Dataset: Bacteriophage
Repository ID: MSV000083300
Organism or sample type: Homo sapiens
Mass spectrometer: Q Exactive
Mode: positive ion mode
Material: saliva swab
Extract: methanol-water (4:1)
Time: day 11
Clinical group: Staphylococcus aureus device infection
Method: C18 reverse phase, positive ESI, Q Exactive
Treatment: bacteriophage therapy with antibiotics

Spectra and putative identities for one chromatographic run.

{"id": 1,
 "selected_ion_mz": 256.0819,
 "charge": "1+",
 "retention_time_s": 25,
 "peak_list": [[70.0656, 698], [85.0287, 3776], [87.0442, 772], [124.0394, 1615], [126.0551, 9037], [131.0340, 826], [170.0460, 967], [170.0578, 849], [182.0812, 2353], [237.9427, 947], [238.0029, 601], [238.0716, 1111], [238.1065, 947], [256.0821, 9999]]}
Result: Ion formula C11H14NO6+; adduct and structure open. Confidence 1.00.
Peak formulas, by exact mass: 70.0656 C4H8N+ (loss of C7H6O6); 85.0287 C4H5O2+ (loss of C7H9NO4); 87.0442 C4H7O2+ (loss of C7H7NO4); 124.0394 C6H6NO2+ (loss of C5H8O4); 126.0551 C6H8NO2+ (loss of C5H6O4); 131.0340 C5H7O4+ (loss of C6H7NO2); 170.0460 C7H8NO4+ (loss of C4H6O2); 182.0812 C9H12NO3+ (loss of C2H2O3); 238.0716 C11H12NO5+ (loss of H2O); 256.0821 C11H14NO6+ precursor

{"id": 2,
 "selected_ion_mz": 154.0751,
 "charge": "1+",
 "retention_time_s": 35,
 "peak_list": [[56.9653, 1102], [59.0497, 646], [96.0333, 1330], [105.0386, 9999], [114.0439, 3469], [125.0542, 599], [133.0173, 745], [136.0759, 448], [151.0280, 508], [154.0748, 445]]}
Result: No confident match or formula.

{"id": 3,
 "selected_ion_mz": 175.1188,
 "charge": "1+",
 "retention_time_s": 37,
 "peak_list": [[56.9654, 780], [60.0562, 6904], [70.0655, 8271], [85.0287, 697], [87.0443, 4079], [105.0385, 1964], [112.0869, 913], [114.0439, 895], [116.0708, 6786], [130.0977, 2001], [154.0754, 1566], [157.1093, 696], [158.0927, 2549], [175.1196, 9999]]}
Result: Formula C6H14N4O2, ion [M+H]+. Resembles Arginine (N=C(N)NCCCC(N)C(=O)O) but not peak for peak; possibly an isomer. (Organic acids and derivatives / Carboxylic acids and derivatives).
Peak formulas, by exact mass: 70.0655 C4H8N+ (loss of C2H7N3O2); 112.0869 C5H10N3+ (loss of CH5NO2); 116.0708 C5H10NO2+ (loss of CH5N3); 130.0977 C5H12N3O+ (loss of CH3NO); 157.1093 C6H13N4O+ (loss of H2O); 158.0927 C6H12N3O2+ (loss of NH3); 175.1196 C6H15N4O2+ precursor

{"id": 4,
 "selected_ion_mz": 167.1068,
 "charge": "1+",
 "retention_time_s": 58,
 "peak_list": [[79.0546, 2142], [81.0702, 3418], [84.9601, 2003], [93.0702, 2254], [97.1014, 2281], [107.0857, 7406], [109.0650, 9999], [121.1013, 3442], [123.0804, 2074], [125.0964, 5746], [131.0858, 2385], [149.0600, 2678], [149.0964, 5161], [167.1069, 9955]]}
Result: Ion formula C10H15O2+; adduct and structure open. Confidence 1.00.
Peak formulas, by exact mass: 79.0546 C6H7+ (loss of C4H8O2); 81.0702 C6H9+ (loss of C4H6O2); 93.0702 C7H9+ (loss of C3H6O2); 97.1014 C7H13+ (loss of C3H2O2); 107.0857 C8H11+ (loss of C2H4O2); 109.0650 C7H9O+ (loss of C3H6O); 121.1013 C9H13+ (loss of CH2O2); 123.0804 C8H11O+ (loss of C2H4O); 125.0964 C8H13O+ (loss of C2H2O); 131.0858 C10H11+ (loss of 2 H2O); 149.0964 C10H13O+ (loss of H2O); 167.1069 C10H15O2+ precursor

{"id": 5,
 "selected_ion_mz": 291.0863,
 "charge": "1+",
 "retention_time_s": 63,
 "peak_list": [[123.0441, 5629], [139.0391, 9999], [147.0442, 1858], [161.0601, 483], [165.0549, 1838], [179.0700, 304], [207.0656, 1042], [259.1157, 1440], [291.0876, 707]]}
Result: epicatechin, C15H14O6, [M+H]+, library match (level 2). SMILES c12cc(O)cc(O)c1CC(O)C(c1ccc(O)c(O)c1)O2 Ambiguous: 3`,4,4`,5,7-Pentahydroxyflavan (Oc1cc(O)c2c(c1)OC(c1ccc(O)c(O)c1)CC2O) fits too.
Peak formulas, by exact mass: 123.0441 C7H7O2+ (loss of C8H8O4); 139.0391 C7H7O3+ (loss of C8H8O3); 147.0442 C9H7O2+ (loss of C6H8O4); 161.0601 C10H9O2+ (loss of C5H6O4); 165.0549 C9H9O3+ (loss of C6H6O3); 179.0700 C10H11O3+ (loss of C5H4O3); 207.0656 C11H11O4+ (loss of C4H4O2); 291.0876 C15H15O6+ precursor
